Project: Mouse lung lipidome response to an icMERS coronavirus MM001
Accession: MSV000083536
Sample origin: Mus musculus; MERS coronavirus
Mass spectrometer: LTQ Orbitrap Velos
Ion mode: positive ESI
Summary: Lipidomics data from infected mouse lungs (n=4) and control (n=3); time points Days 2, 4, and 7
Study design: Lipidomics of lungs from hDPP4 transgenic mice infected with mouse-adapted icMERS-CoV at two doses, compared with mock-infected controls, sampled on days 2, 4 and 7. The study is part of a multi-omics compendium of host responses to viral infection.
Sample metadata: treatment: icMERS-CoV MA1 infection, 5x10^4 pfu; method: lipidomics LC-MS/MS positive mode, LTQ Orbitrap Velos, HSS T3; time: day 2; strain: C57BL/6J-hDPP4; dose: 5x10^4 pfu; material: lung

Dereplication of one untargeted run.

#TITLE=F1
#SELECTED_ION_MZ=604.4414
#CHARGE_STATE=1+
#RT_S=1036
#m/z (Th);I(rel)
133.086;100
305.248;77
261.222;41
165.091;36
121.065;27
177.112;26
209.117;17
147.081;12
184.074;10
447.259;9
C32H62NO9+; most likely C32H58O9 as [M+NH4]+. No structure assigned.
Annotated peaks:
  m/z 447.259 C22H39O9+ (loss of C10H23N)
  m/z 305.248 C20H33O2+
  m/z 261.222 C18H29O+
  m/z 209.117 C12H17O3+
  m/z 165.091 C10H13O2+
  m/z 147.081 C10H11O+
  m/z 121.065 C8H9O+
Ranked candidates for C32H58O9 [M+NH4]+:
  0.07 CCCCCCCCCCc1ccc(OCCOCCOCCOCCOCCOCCOCCOCCO)cc1 (in silico)
  0.04 CCCCCCCC(C)(C)c1ccc(OCCOCCOCCOCCOCCOCCOCCOCCO)cc1 (in silico)
  0.89 other

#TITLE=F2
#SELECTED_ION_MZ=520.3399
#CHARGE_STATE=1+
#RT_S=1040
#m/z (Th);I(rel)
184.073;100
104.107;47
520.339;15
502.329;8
LPC 18:2, C26H50NO7P, [M+H]+; lysophosphatidylcholine by its class-specific fragments.
Annotated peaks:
  m/z 520.339 C26H51NO7P+ (precursor)
  m/z 502.329 C26H49NO6P+ (loss of H2O)
  m/z 184.073 C5H15NO4P+
  m/z 104.107 C5H14NO+

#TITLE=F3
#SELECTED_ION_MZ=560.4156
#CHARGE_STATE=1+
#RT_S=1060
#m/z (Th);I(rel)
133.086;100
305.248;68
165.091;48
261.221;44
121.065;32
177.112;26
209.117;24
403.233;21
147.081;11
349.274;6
C30H58NO8+; most likely C30H54O8 as [M+NH4]+. No structure assigned.
Annotated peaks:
  m/z 403.233 C20H35O8+ (loss of C10H23N)
  m/z 305.248 C20H33O2+
  m/z 261.221 C18H29O+
  m/z 209.117 C12H17O3+
  m/z 165.091 C10H13O2+
  m/z 147.081 C10H11O+
  m/z 121.065 C8H9O+
Ranked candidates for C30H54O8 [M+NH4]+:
  0.12 CCCCCCCCCCc1ccc(OCCOCCOCCOCCOCCOCCOCCO)cc1 (in silico)
  0.88 other

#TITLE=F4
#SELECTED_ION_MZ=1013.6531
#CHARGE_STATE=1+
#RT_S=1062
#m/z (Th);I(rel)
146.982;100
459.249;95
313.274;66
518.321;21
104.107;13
The ion is C48H100N2NaO14P2+.
Annotated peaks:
  m/z 146.982 C2H5NaO4P+
  m/z 104.107 C5H14NO+

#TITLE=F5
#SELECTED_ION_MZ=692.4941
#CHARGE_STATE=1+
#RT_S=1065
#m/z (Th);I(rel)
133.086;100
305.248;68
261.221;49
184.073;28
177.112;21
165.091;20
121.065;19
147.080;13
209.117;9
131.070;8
C36H70NO11+; most likely C36H66O11 as [M+NH4]+. No structure assigned.
Annotated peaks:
  m/z 305.248 C20H33O2+
  m/z 261.221 C18H29O+
  m/z 209.117 C12H17O3+
  m/z 177.112 C8H17O4+
  m/z 165.091 C10H13O2+
  m/z 147.080 C10H11O+
  m/z 133.086 C6H13O3+
  m/z 131.070 C6H11O3+
  m/z 121.065 C8H9O+
Ranked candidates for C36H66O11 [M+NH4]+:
  0.19 CCCCCCCCCCc1ccc(OCCOCCOCCOCCOCCOCCOCCOCCOCCOCCO)cc1 (in silico)
  0.04 CCCCCCCCCCc1ccccc1OCCOCCOCCOCCOCCOCCOCCOCCOCCOCCO
  0.77 other

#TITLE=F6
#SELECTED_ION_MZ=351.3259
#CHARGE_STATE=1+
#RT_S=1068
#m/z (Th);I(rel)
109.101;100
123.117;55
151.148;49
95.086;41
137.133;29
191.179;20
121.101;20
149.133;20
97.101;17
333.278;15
C23H43O2+; most likely C23H42O2 as [M+H]+. No structure assigned.
Annotated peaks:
  m/z 191.179 C14H23+ (loss of C9H20O2)
  m/z 151.148 C11H19+
  m/z 149.133 C11H17+
  m/z 137.133 C10H17+
  m/z 123.117 C9H15+
  m/z 121.101 C9H13+
  m/z 109.101 C8H13+
  m/z 97.101 C7H13+
  m/z 95.086 C7H11+

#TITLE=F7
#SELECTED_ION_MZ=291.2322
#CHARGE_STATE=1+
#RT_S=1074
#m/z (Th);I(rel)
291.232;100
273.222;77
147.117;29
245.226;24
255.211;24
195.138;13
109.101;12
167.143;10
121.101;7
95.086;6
The ion is C19H31O2+.
Annotated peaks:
  m/z 291.232 C19H31O2+ (precursor)
  m/z 273.222 C19H29O+ (loss of H2O)
  m/z 255.211 C19H27+ (loss of 2 H2O)
  m/z 245.226 C18H29+ (loss of CH2O2)
  m/z 195.138 C12H19O2+ (loss of C7H12)
  m/z 167.143 C11H19O+ (loss of C8H12O)
  m/z 147.117 C11H15+ (loss of C8H16O2)
  m/z 121.101 C9H13+ (loss of C10H18O2)
  m/z 109.101 C8H13+ (loss of C11H18O2)
  m/z 95.086 C7H11+ (loss of C12H20O2)

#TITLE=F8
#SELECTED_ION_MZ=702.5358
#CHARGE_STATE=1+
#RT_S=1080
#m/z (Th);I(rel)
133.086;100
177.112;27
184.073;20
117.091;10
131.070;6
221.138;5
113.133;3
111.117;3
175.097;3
C35H76NO12+; most likely C35H72O12 as [M+NH4]+. No structure assigned.
Annotated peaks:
  m/z 221.138 C10H21O5+
  m/z 177.112 C8H17O4+
  m/z 133.086 C6H13O3+
  m/z 131.070 C6H11O3+
  m/z 117.091 C6H13O2+
Ranked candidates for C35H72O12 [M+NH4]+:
  0.13 CCCCCCCCCCCCCOCCOCCOCCOCCOCCOCCOCCOCCOCCOCCOCCO
  0.11 CC(C)CCCCCCCCCCOCCOCCOCCOCCOCCOCCOCCOCCOCCOCCOCCO
  0.76 other
